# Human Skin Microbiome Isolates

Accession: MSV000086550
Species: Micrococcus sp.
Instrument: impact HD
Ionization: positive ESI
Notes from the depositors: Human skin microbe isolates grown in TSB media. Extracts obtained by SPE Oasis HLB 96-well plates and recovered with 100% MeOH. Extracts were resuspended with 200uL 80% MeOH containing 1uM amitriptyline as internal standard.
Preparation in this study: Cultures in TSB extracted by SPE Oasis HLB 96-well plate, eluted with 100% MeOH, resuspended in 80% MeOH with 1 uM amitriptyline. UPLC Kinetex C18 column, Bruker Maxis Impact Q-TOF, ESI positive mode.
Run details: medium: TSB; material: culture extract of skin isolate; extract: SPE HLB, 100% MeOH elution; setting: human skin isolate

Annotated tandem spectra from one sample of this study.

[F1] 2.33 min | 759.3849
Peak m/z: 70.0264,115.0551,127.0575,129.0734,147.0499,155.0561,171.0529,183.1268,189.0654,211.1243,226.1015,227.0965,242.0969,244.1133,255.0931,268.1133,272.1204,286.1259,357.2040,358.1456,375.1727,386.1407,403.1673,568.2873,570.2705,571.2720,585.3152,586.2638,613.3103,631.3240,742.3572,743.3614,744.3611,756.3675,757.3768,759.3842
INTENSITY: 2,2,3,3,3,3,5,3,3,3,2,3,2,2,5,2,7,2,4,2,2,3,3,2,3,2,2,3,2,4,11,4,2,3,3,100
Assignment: Best formula C33H60N4O12S as [M+Na]+; not identified further.
Peak assignments: 70.0264: CH5NNaO+; 115.0551: C9H7+; 127.0575: C7H11S+; 155.0561: C5H7N4O2+; 171.0529: C8H8N2NaO+; 189.0654: C10H9N2O2+; 211.1243: C9H20N2NaS+; 226.1015: C10H16N3OS+; 227.0965: C9H15N4OS+; 742.3572: C33H57N3NaO12S+ (NH3 lost)

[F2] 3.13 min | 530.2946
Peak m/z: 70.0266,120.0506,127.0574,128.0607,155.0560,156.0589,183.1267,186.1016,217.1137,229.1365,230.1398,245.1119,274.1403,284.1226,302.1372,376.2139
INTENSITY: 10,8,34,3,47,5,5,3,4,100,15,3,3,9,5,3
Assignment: No confident match or formula.

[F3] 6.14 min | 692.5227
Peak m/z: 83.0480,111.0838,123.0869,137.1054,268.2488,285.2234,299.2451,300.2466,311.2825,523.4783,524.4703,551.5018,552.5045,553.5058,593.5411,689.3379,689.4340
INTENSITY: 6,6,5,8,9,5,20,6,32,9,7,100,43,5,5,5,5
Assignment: Lipid: PE 32:0 (C37H74NO8P, [M+H]+). Only the total of carbons and double bonds is known.
Peak assignments: 551.5018: C35H67O4+

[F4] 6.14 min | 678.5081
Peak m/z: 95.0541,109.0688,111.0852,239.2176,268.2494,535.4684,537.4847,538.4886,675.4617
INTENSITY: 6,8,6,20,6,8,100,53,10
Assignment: PE 31:0, C36H72NO8P, [M+H]+; phosphatidylethanolamine by its class-specific fragments. Only the total of carbons and double bonds is known.

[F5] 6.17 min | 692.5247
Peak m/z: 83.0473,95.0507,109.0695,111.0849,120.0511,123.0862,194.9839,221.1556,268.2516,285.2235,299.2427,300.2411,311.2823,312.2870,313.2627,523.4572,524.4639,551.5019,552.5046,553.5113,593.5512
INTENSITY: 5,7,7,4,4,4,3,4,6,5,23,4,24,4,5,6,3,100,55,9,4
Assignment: Fragments are those of a phosphatidylethanolamine. Mass fits PE 32:0, C37H74NO8P, as [M+H]+.
Peak assignments: 551.5019: C35H67O4+

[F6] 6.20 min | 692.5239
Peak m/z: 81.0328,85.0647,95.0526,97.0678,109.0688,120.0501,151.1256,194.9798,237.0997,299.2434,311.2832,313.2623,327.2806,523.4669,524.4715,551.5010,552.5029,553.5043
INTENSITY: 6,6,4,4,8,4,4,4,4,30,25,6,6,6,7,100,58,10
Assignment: phosphatidylethanolamine; PE 32:0; C37H74NO8P; [M+H]+.
Peak assignments: 81.0328: C5H5O+; 85.0647: C5H9O+

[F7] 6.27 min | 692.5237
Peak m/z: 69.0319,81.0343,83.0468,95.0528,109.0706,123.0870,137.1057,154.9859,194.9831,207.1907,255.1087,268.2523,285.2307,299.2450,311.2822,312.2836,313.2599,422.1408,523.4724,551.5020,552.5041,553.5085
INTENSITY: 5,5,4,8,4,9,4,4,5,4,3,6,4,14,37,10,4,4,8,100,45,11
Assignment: Lipid: PE 32:0 (C37H74NO8P, [M+H]+).
Peak assignments: 81.0343: C5H5O+; 523.4724: C33H63O4+; 551.5020: C35H67O4+

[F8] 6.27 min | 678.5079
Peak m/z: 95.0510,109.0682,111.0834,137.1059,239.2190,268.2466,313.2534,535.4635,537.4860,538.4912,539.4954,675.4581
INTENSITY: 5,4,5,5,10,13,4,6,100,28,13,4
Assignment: [M+H]+ of PE 31:0, C36H72NO8P (rule-based lipid annotation). Sum composition; the individual chains are not resolved.
Peak assignments: 537.4860: C34H65O4+
